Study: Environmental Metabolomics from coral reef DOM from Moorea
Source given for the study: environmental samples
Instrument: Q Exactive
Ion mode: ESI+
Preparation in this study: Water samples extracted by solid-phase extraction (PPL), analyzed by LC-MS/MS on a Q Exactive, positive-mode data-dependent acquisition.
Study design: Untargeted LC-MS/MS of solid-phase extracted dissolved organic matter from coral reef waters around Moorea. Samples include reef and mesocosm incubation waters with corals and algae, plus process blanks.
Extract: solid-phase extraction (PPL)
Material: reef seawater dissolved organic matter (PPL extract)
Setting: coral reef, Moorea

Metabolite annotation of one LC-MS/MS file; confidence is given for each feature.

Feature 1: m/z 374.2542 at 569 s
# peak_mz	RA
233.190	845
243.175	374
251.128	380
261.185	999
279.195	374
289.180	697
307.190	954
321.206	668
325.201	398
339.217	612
Composition C19H36NO6+; not identified further.
Assigned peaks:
339.217: C19H31O5+ loss of H2O + NH3
325.201: C18H29O5+ loss of CH7NO
321.206: C19H29O4+ loss of 2 H2O + NH3
307.190: C18H27O4+ loss of CH9NO2
289.180: C18H25O3+ loss of CH11NO3
279.195: C17H27O3+ loss of C2H9NO3
261.185: C17H25O2+
243.175: C17H23O+
233.190: C16H25O+

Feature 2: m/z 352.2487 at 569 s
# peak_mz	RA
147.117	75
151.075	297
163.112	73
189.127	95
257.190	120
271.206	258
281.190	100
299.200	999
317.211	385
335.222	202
Ion C20H34NO4+, likely [M+NH4]+ of C20H30O4; structure open.
Assigned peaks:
335.222: C20H31O4+ loss of NH3
317.211: C20H29O3+ loss of H2O + NH3
299.200: C20H27O2+ loss of 2 H2O + NH3
281.190: C20H25O+ loss of H9NO3
271.206: C19H27O+ loss of CH7NO3
257.190: C18H25O+ loss of C2H9NO3
189.127: C13H17O+
163.112: C11H15O+
151.075: C9H11O2+
147.117: C11H15+

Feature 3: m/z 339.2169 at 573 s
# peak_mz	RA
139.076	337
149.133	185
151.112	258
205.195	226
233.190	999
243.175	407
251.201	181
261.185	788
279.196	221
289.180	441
Composition C19H31O5+; not identified further. Possibly an in-source product of 1.
Assigned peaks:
289.180: C18H25O3+ loss of CH6O2
279.196: C17H27O3+ loss of C2H4O2
261.185: C17H25O2+ loss of C2H6O3
251.201: C16H27O2+ loss of C3H4O3
243.175: C17H23O+ loss of C2H8O4
233.190: C16H25O+
205.195: C15H25+
149.133: C11H17+
139.076: C8H11O2+

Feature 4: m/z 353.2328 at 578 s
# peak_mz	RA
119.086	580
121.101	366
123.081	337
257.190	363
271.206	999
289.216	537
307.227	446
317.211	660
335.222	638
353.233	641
Composition C20H33O5+; not identified further.
Assigned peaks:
353.233: C20H33O5+ precursor
335.222: C20H31O4+ loss of H2O
317.211: C20H29O3+ loss of 2 H2O
307.227: C19H31O3+ loss of CH2O2
289.216: C19H29O2+ loss of CH2O2 + H2O
271.206: C19H27O+ loss of CH6O4
257.190: C18H25O+ loss of C2H8O4
123.081: C8H11O+
119.086: C9H11+

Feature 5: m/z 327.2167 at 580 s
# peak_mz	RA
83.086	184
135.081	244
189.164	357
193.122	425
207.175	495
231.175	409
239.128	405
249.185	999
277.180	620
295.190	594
Ion C18H31O5+, likely [M+H]+ of C18H30O5; structure open.
Assigned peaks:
295.190: C17H27O4+ loss of CH4O
277.180: C17H25O3+ loss of CH6O2
249.185: C16H25O2+ loss of C2H6O3
239.128: C13H19O4+ loss of C5H12O
231.175: C16H23O+ loss of C2H8O4
207.175: C14H23O+
193.122: C12H17O2+
189.164: C14H21+
135.081: C9H11O+
83.086: C6H11+

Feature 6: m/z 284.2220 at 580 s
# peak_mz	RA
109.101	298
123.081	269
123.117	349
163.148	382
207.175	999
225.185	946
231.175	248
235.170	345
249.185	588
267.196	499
Composition C16H30NO3+; not identified further.
Assigned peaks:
267.196: C16H27O3+ loss of NH3
249.185: C16H25O2+ loss of H2O + NH3
235.170: C15H23O2+ loss of CH7NO
231.175: C16H23O+ loss of 2 H2O + NH3
225.185: C14H25O2+ loss of C2H5NO
207.175: C14H23O+ loss of C2H7NO2
163.148: C12H19+
123.081: C8H11O+
109.101: C8H13+

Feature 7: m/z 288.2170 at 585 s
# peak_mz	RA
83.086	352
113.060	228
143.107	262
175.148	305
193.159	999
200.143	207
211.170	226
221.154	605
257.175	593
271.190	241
Composition C15H30NO4+; not identified further.
Assigned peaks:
271.190: C15H27O4+ loss of NH3
257.175: C14H25O4+ loss of CH5N
221.154: C14H21O2+ loss of CH9NO2
211.170: C13H23O2+ loss of C2H7NO2
200.143: C14H18N+ loss of CH12O4
193.159: C13H21O+ loss of C2H9NO3
175.148: C13H19+
143.107: C8H15O2+
113.060: C6H9O2+
83.086: C6H11+

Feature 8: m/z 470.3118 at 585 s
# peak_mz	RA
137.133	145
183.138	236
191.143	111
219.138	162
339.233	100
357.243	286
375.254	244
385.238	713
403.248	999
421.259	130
Composition C25H44NO7+; not identified further.
Assigned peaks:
421.259: C24H37O6+ loss of CH7NO
403.248: C24H35O5+ loss of CH9NO2
385.238: C24H33O4+ loss of CH11NO3
375.254: C23H35O4+ loss of C2H9NO3
357.243: C23H33O3+
339.233: C23H31O2+
219.138: C14H19O2+
191.143: C13H19O+
183.138: C11H19O2+
137.133: C10H17+

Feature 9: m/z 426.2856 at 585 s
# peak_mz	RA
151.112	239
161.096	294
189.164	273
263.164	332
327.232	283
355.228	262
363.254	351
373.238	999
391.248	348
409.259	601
Ion C23H40NO6+, likely [M+NH4]+ of C23H36O6; structure open.
Assigned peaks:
409.259: C23H37O6+ loss of NH3
391.248: C23H35O5+ loss of H2O + NH3
373.238: C23H33O4+ loss of 2 H2O + NH3
363.254: C22H35O4+ loss of CH5NO2
355.228: C23H31O3+ loss of H9NO3
327.232: C22H31O2+ loss of CH9NO4
263.164: C16H23O3+
189.164: C14H21+
161.096: C11H13O+

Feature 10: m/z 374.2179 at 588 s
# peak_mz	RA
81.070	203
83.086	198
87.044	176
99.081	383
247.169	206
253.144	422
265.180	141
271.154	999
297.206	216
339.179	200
Ion C18H32NO7+, likely [M+NH4]+ of C18H28O7; structure open. Class: Carboxylic acids and derivatives.
Assigned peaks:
297.206: C17H29O4+ loss of CH3NO3
271.154: C14H23O5+
265.180: C16H25O3+
253.144: C14H21O4+
247.169: C16H23O2+
99.081: C6H11O+
87.044: C4H7O2+
83.086: C6H11+
81.070: C6H9+

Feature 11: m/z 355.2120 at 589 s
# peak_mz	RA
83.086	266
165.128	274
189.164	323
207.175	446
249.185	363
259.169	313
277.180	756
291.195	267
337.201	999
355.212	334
Composition C19H31O6+; not identified further.
Assigned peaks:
355.212: C19H31O6+ precursor
337.201: C19H29O5+ loss of H2O
291.195: C18H27O3+ loss of CH2O2 + H2O
277.180: C17H25O3+ loss of C2H6O3
259.169: C17H23O2+ loss of C2H8O4
249.185: C16H25O2+
207.175: C14H23O+
189.164: C14H21+
165.128: C11H17O+
83.086: C6H11+

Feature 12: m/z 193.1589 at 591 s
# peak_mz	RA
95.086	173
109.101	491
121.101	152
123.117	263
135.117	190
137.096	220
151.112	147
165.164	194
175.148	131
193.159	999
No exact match. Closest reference: 3-(2-methylpropyl)-3a,4,5,6-tetrahydro-2-benzofuran-1(3h)-one, CC(C)CC1OC(=O)C2=CCCCC21 ([M+H-H2O]+ 177.1274), shifted by +16.0313 (+CH4). Ion formula C13H21O+. The link is tentative.
Assigned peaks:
193.159: C13H21O+ precursor
175.148: C13H19+ loss of H2O
165.164: C12H21+ loss of CO
137.096: C9H13O+ loss of C4H8
109.101: C8H13+ loss of C5H8O
95.086: C7H11+ loss of C6H10O

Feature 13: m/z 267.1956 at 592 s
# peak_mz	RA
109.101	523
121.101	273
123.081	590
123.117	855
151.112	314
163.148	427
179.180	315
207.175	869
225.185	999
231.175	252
Composition C16H27O3+; not identified further.
Assigned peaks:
231.175: C16H23O+ loss of 2 H2O
225.185: C14H25O2+ loss of C2H2O
207.175: C14H23O+ loss of C2H4O2
179.180: C13H23+ loss of C3H4O3
163.148: C12H19+
123.081: C8H11O+
109.101: C8H13+

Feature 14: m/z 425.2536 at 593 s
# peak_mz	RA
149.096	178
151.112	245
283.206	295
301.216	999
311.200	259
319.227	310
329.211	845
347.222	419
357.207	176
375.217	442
Composition C23H37O7+; not identified further.
Assigned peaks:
375.217: C22H31O5+ loss of CH6O2
357.207: C22H29O4+ loss of CH8O3
347.222: C21H31O4+ loss of C2H6O3
329.211: C21H29O3+ loss of C2H8O4
319.227: C20H31O3+
311.200: C21H27O2+
301.216: C20H29O2+
283.206: C20H27O+
149.096: C10H13O+

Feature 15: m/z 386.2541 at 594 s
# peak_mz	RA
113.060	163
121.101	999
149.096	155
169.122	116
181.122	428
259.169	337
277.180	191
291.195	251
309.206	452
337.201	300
Composition C20H36NO6+; not identified further.
Assigned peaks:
337.201: C19H29O5+ loss of CH7NO
309.206: C18H29O4+ loss of C2H7NO2
291.195: C18H27O3+ loss of C2H9NO3
277.180: C17H25O3+
259.169: C17H23O2+
181.122: C11H17O2+
169.122: C10H17O2+
149.096: C10H13O+
113.060: C6H9O2+

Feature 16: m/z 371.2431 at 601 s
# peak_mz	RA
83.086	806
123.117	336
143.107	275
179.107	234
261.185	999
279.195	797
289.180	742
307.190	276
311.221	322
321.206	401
Ion C20H35O6+, likely [M+H]+ of C20H34O6; structure open.
Assigned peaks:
321.206: C19H29O4+ loss of CH6O2
311.221: C18H31O4+ loss of C2H4O2
307.190: C18H27O4+ loss of C2H8O2
289.180: C18H25O3+ loss of C2H10O3
279.195: C17H27O3+ loss of C3H8O3
261.185: C17H25O2+
179.107: C11H15O2+
143.107: C8H15O2+
83.086: C6H11+

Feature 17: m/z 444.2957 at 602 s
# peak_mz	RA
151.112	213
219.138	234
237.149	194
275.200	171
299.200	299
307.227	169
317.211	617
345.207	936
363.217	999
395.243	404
Ion C23H42NO7+, likely [M+NH4]+ of C23H38O7; structure open.
Assigned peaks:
395.243: C22H35O6+ loss of CH7NO
363.217: C21H31O5+ loss of C2H11NO2
345.207: C21H29O4+ loss of C2H13NO3
317.211: C20H29O3+
307.227: C19H31O3+
299.200: C20H27O2+
237.149: C14H21O3+
219.138: C14H19O2+

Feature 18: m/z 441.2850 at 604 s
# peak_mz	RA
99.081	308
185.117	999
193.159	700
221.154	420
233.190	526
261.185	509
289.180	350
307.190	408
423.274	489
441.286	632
Composition C24H41O7+; not identified further.
Assigned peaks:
441.286: C24H41O7+ precursor
423.274: C24H39O6+ loss of H2O
307.190: C18H27O4+
261.185: C17H25O2+
233.190: C16H25O+
221.154: C14H21O2+
193.159: C13H21O+
185.117: C10H17O3+
99.081: C6H11O+

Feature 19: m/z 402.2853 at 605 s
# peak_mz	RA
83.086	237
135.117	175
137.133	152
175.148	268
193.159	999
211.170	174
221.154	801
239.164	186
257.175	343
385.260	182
Ion C21H40NO6+, likely [M+NH4]+ of C21H36O6; structure open.
Assigned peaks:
385.260: C21H37O6+ loss of NH3
257.175: C14H25O4+
239.164: C14H23O3+
221.154: C14H21O2+
211.170: C13H23O2+
193.159: C13H21O+
175.148: C13H19+
137.133: C10H17+
83.086: C6H11+

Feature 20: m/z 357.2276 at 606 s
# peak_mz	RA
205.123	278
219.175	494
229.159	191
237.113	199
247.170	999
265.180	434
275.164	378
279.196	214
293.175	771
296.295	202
Ion C19H33O6+, likely [M+H]+ of C19H32O6; structure open.
Assigned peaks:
293.175: C17H25O4+ loss of C2H8O2
279.196: C17H27O3+ loss of C2H6O3
275.164: C17H23O3+ loss of C2H10O3
265.180: C16H25O3+ loss of C3H8O3
247.170: C16H23O2+
229.159: C16H21O+
219.175: C15H23O+

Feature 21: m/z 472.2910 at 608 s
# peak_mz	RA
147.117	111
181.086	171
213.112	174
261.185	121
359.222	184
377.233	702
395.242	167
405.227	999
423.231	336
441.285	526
Ion C24H42NO8+, likely [M+NH4]+ of C24H38O8; structure open.
Assigned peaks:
405.227: C23H33O6+ loss of CH9NO2
395.242: C22H35O6+ loss of C2H7NO2
377.233: C22H33O5+ loss of C2H9NO3
359.222: C22H31O4+
261.185: C17H25O2+
213.112: C11H17O4+
181.086: C10H13O3+
147.117: C11H15+

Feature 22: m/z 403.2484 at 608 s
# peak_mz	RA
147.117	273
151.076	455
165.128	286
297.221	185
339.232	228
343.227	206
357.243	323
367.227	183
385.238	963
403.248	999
Composition C24H35O5+; not identified further.
Assigned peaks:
403.248: C24H35O5+ precursor
385.238: C24H33O4+ loss of H2O
367.227: C24H31O3+ loss of 2 H2O
357.243: C23H33O3+ loss of CH2O2
343.227: C22H31O3+ loss of C2H4O2
339.232: C23H31O2+ loss of CH2O2 + H2O
297.221: C21H29O+
165.128: C11H17O+
151.076: C9H11O2+
147.117: C11H15+

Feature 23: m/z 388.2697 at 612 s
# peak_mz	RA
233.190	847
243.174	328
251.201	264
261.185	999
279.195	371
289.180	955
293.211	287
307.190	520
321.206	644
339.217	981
Ion C20H38NO6+, likely [M+NH4]+ of C20H34O6; structure open.
Assigned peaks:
339.217: C19H31O5+ loss of CH7NO
321.206: C19H29O4+ loss of CH9NO2
307.190: C18H27O4+ loss of C2H11NO2
293.211: C18H29O3+ loss of C2H9NO3
289.180: C18H25O3+ loss of C2H13NO3
279.195: C17H27O3+
261.185: C17H25O2+
251.201: C16H27O2+
243.174: C17H23O+

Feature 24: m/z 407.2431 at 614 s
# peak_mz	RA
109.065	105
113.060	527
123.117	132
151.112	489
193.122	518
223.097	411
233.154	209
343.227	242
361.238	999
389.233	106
Composition C23H35O6+; not identified further.
Assigned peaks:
389.233: C23H33O5+ loss of H2O
361.238: C22H33O4+ loss of CH2O2
343.227: C22H31O3+ loss of CH2O2 + H2O
233.154: C15H21O2+
223.097: C12H15O4+
193.122: C12H17O2+
113.060: C6H9O2+
109.065: C7H9O+

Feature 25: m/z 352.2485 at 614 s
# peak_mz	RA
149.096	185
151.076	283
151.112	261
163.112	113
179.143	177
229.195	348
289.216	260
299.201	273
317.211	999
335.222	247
Ion C20H34NO4+, likely [M+NH4]+ of C20H30O4; structure open.
Assigned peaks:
335.222: C20H31O4+ loss of NH3
317.211: C20H29O3+ loss of H2O + NH3
299.201: C20H27O2+ loss of 2 H2O + NH3
289.216: C19H29O2+ loss of CH5NO2
229.195: C17H25+
179.143: C12H19O+
163.112: C11H15O+
151.076: C9H11O2+
149.096: C10H13O+
Structure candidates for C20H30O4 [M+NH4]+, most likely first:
CC(C)C1=CCC2(OC(=O)CC3C(C)(C)C(O)CCC32C)C(=O)C1, p=0.14
none of these, p=0.86

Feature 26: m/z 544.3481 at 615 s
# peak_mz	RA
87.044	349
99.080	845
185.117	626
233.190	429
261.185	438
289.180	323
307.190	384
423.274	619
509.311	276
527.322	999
Ion C28H50NO9+, likely [M+NH4]+ of C28H46O9; structure open.
Assigned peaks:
527.322: C28H47O9+ loss of NH3
509.311: C28H45O8+ loss of H2O + NH3
423.274: C24H39O6+
307.190: C18H27O4+
289.180: C18H25O3+
261.185: C17H25O2+
233.190: C16H25O+
185.117: C10H17O3+
99.080: C6H11O+
87.044: C4H7O2+

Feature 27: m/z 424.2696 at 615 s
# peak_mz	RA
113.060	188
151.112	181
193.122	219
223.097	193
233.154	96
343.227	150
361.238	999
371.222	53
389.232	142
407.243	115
Ion C23H38NO6+, likely [M+NH4]+ of C23H34O6; structure open.
Assigned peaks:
407.243: C23H35O6+ loss of NH3
389.232: C23H33O5+ loss of H2O + NH3
371.222: C23H31O4+ loss of 2 H2O + NH3
361.238: C22H33O4+ loss of CH5NO2
343.227: C22H31O3+ loss of CH7NO3
233.154: C15H21O2+
223.097: C12H15O4+
193.122: C12H17O2+
113.060: C6H9O2+

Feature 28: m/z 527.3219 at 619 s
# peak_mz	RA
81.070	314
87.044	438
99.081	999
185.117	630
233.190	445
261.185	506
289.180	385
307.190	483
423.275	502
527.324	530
Ion formula probably C28H47O9+.
Assigned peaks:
527.324: C28H47O9+ precursor
423.275: C24H39O6+
307.190: C18H27O4+
289.180: C18H25O3+
261.185: C17H25O2+
233.190: C16H25O+
185.117: C10H17O3+
99.081: C6H11O+
87.044: C4H7O2+
81.070: C6H9+

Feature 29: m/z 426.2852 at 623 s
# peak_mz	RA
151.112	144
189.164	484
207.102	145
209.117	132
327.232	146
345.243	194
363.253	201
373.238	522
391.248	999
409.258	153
Composition C23H40NO6+; not identified further.
Assigned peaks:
409.258: C23H37O6+ loss of NH3
391.248: C23H35O5+ loss of H2O + NH3
373.238: C23H33O4+ loss of 2 H2O + NH3
363.253: C22H35O4+ loss of CH5NO2
345.243: C22H33O3+ loss of CH7NO3
327.232: C22H31O2+ loss of CH9NO4
209.117: C12H17O3+
207.102: C12H15O3+
189.164: C14H21+

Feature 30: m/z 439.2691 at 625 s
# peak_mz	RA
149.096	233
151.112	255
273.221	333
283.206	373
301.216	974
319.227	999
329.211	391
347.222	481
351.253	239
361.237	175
Composition C24H39O7+; not identified further.
Assigned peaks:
361.237: C22H33O4+ loss of C2H6O3
351.253: C21H35O4+ loss of C3H4O3
347.222: C21H31O4+ loss of C3H8O3
329.211: C21H29O3+
319.227: C20H31O3+
301.216: C20H29O2+
273.221: C19H29O+
149.096: C10H13O+

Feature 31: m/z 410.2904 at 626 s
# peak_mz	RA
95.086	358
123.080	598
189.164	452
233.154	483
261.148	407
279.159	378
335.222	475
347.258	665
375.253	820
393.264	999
Ion C23H40NO5+, likely [M+NH4]+ of C23H36O5; structure open.
Assigned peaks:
393.264: C23H37O5+ loss of NH3
375.253: C23H35O4+ loss of H2O + NH3
347.258: C22H35O3+ loss of CH5NO2
335.222: C20H31O4+ loss of C3H9NO
279.159: C16H23O4+
233.154: C15H21O2+
189.164: C14H21+
123.080: C8H11O+
95.086: C7H11+

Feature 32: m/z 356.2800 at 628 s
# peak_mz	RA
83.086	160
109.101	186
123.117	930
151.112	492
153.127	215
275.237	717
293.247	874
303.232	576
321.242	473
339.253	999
Ion C20H38NO4+, likely [M+NH4]+ of C20H34O4; structure open.
Assigned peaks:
339.253: C20H35O4+ loss of NH3
321.242: C20H33O3+ loss of H2O + NH3
303.232: C20H31O2+ loss of 2 H2O + NH3
293.247: C19H33O2+ loss of CH5NO2
275.237: C19H31O+ loss of CH7NO3
153.127: C10H17O+
109.101: C8H13+
83.086: C6H11+

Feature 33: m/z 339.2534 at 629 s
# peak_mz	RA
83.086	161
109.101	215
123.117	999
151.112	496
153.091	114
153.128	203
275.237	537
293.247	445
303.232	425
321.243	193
Composition C20H35O4+; not identified further. Possibly an in-source product of 32.
Assigned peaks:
321.243: C20H33O3+ loss of H2O
303.232: C20H31O2+ loss of 2 H2O
293.247: C19H33O2+ loss of CH2O2
275.237: C19H31O+ loss of CH2O2 + H2O
153.128: C10H17O+
153.091: C9H13O2+
109.101: C8H13+
83.086: C6H11+

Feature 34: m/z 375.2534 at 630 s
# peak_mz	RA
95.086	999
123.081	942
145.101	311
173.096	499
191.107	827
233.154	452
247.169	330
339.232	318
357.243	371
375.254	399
Composition C23H35O4+; not identified further. May be an in-source fragment of 31.
Assigned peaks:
375.254: C23H35O4+ precursor
357.243: C23H33O3+ loss of H2O
339.232: C23H31O2+ loss of 2 H2O
247.169: C16H23O2+
233.154: C15H21O2+
191.107: C12H15O2+
173.096: C12H13O+
145.101: C11H13+
123.081: C8H11O+
95.086: C7H11+

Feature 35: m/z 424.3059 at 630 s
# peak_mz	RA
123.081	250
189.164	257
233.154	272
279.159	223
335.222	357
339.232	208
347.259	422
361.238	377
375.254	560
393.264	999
Composition C24H42NO5+; not identified further.
Assigned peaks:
393.264: C23H37O5+ loss of CH5N
375.254: C23H35O4+ loss of CH7NO
361.238: C22H33O4+ loss of C2H9NO
347.259: C22H35O3+ loss of C2H7NO2
339.232: C23H31O2+ loss of CH11NO3
335.222: C20H31O4+ loss of C4H11NO
279.159: C16H23O4+
233.154: C15H21O2+
189.164: C14H21+
123.081: C8H11O+

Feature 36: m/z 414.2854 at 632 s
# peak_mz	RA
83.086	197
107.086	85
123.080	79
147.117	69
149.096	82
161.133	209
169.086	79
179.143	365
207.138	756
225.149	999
Ion formula probably C22H40NO6+.
Assigned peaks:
225.149: C13H21O3+
207.138: C13H19O2+
179.143: C12H19O+
169.086: C9H13O3+
161.133: C12H17+
149.096: C10H13O+
147.117: C11H15+
123.080: C8H11O+
107.086: C8H11+
83.086: C6H11+

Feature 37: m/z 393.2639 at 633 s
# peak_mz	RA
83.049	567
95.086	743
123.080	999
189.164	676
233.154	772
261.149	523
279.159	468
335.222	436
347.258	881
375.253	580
Composition C23H37O5+; not identified further. Possibly an in-source product of 35.
Assigned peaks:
375.253: C23H35O4+ loss of H2O
347.258: C22H35O3+ loss of CH2O2
335.222: C20H31O4+ loss of C3H6O
279.159: C16H23O4+
261.149: C16H21O3+
233.154: C15H21O2+
189.164: C14H21+
123.080: C8H11O+
95.086: C7H11+
83.049: C5H7O+

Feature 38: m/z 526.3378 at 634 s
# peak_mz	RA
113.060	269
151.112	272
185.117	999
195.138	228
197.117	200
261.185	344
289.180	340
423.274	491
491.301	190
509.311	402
Ion C28H48NO8+, likely [M+NH4]+ of C28H44O8; structure open.
Assigned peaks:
509.311: C28H45O8+ loss of NH3
491.301: C28H43O7+ loss of H2O + NH3
423.274: C24H39O6+
289.180: C18H25O3+
261.185: C17H25O2+
197.117: C11H17O3+
195.138: C12H19O2+
185.117: C10H17O3+
113.060: C6H9O2+
